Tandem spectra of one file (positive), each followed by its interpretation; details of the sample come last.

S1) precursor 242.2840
strong (>30%): 57.0704 [C4H9+] 71.0857 [C5H11+] 242.2842 [C16H36N+ (precursor)]
medium (5-30%): 85.1013 [C6H13+] 159.9693 177.9795
weak (<5%): 80.9476 114.8802 132.9218 160.9650 178.9755 205.0998
What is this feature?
Ion formula C16H36N+; adduct and structure open. Observed at 8.6 min.

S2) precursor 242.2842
strong (>30%): 57.0704 [C4H9+] 242.2840 [C16H36N+ (precursor)]
medium (5-30%): 71.0857 [C5H11+] 85.1012 [C6H13+] 131.9742
weak (<5%): 54.9879 64.0257 68.0556
Best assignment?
Ion formula C16H36N+; adduct and structure open. Likely class: Organonitrogen compounds. Observed at 9.1 min.

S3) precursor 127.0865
strong (>30%): 59.0608 [C2H7N2+ (loss of C4H4O)] 85.0762 [C4H9N2+ (loss of C2H2O)] 127.0865 [C6H11N2O+ (precursor)]
medium (5-30%): 60.0448 [C2H6NO+ (loss of C4H5N)] 66.0163 69.0339 [C4H5O+ (loss of C2H6N2)] 69.0704 [C5H9+ (loss of CH2N2O)] 84.0445 [C4H6NO+ (loss of C2H5N)] 85.0399 [C3H5N2O+ (loss of C3H6)] 86.0601 [C4H8NO+ (loss of C2H3N)] 110.0600 [C6H8NO+ (loss of NH3)]
weak (<5%): 53.8989
Best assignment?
Ion formula C6H11N2O+; adduct and structure open. Observed at 10.2 min.

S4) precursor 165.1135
strong (>30%): 83.0605 [C4H7N2+ (loss of C4H6N2)] 124.0870 [C6H10N3+ (loss of C2H3N)] 148.0868 [C8H10N3+ (loss of NH3)] 165.1137 [C8H13N4+ (precursor)]
medium (5-30%): 59.0608 [C2H7N2+] 107.0602 [C6H7N2+ (loss of C2H6N2)] 123.0915 [C7H11N2+ (loss of CH2N2)] 125.0710 125.0822 [C5H9N4+ (loss of C3H4)] 149.0707
weak (<5%): 149.0817
Which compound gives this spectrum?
Ion formula C8H13N4+; adduct and structure open. Observed at 10.2 min.

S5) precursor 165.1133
strong (>30%): 83.0606 [C4H7N2+ (loss of C4H6N2)] 124.0870 [C6H10N3+ (loss of C2H3N)] 148.0871 [C8H10N3+ (loss of NH3)] 165.1137 [C8H13N4+ (precursor)]
medium (5-30%): 55.0824 59.0609 [C2H7N2+] 88.0095 125.0821 [C5H9N4+ (loss of C3H4)]
What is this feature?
Ion formula C8H13N4+; adduct and structure open. Observed at 12.7 min.

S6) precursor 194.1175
strong (>30%): 135.0439 [C8H7O2+ (loss of C3H9N)] 194.1175 [C11H16NO2+ (precursor)]
medium (5-30%): 58.0656 [C3H8N+] 109.9587 128.9512 141.9701 142.9781 170.9729 176.9716
weak (<5%): 82.9333 89.0595 107.0491 [C7H7O+ (loss of C4H9NO)] 107.9598 108.9609 118.9544 136.0476 146.9607 147.9570 153.9483 171.9589
Which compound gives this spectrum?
Ion formula C11H16NO2+; adduct and structure open. Observed at 13.5 min.
Possible structures (probability): 4-[2-(methylamino)propyl]benzoic acid, CNC(C)Cc1ccc(C(=O)O)cc1 as [M+H]+, p=0.06 | 3,4-Methylenedioxy-N-methylamphetamine (MDMA), CNC(C)Cc1ccc2c(c1)OCO2 as [M+H]+, p=0.06 | (4-carboxyphenyl)methyl-trimethylazanium, C[N+](C)(C)Cc1ccc(C(=O)O)cc1 as [M]+, p=0.05 | other, p=0.83

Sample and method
Acquired on: Q Exactive
Run type: blank
Method: Kinetex 1.7 um C18
Dataset: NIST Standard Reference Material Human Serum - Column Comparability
